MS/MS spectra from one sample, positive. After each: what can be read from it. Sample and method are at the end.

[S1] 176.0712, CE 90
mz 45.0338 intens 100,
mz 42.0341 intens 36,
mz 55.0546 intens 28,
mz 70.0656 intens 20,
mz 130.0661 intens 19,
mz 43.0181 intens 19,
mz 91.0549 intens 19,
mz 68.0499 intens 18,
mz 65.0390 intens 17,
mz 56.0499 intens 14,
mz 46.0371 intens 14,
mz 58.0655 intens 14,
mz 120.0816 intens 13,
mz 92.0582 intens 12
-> The ion is C10H10NO2+. Confidence 1.00.

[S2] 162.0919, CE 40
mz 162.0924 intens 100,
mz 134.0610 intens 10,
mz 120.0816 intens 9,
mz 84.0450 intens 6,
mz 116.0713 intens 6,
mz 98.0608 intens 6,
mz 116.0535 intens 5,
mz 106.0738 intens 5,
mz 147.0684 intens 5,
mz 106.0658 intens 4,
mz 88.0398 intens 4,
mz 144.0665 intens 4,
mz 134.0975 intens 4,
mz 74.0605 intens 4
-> The ion is C10H12NO+. Confidence 1.00.

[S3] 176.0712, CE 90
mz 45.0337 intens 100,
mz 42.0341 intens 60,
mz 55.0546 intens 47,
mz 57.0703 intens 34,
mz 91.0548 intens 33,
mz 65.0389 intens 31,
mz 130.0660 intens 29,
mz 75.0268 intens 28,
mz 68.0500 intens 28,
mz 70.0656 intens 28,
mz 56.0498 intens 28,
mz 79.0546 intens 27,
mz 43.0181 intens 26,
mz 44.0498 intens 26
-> The ion is C10H10NO2+. Confidence 0.99.

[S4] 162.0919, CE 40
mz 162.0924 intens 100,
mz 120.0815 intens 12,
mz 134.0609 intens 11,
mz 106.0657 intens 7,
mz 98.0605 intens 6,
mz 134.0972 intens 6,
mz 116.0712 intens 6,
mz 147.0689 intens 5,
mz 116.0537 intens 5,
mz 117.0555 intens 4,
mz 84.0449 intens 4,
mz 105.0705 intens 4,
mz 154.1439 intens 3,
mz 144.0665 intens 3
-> The ion is C10H12NO+. Confidence 1.00.

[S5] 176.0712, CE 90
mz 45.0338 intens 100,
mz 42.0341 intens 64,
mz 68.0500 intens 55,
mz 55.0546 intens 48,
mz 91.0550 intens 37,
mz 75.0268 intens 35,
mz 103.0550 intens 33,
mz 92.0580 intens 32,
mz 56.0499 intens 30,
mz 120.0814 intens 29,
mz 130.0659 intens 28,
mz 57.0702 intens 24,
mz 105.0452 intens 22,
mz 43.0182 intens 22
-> The ion is C10H10NO2+. Confidence 0.99.

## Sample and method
Acquired on: Thermo Orbitrap Exploris 480
Preparation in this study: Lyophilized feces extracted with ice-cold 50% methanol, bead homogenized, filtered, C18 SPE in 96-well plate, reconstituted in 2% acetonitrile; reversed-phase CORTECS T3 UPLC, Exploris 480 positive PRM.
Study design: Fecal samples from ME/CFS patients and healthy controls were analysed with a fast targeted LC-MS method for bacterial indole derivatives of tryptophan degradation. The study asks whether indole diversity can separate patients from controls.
Material: feces
Extract: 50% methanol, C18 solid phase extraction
Clinical group: ME/CFS patient
Sample: chromatography: Reversed phase; CORTECS UPLC T3 (50 x 2.1mm, 1.6um)
Project: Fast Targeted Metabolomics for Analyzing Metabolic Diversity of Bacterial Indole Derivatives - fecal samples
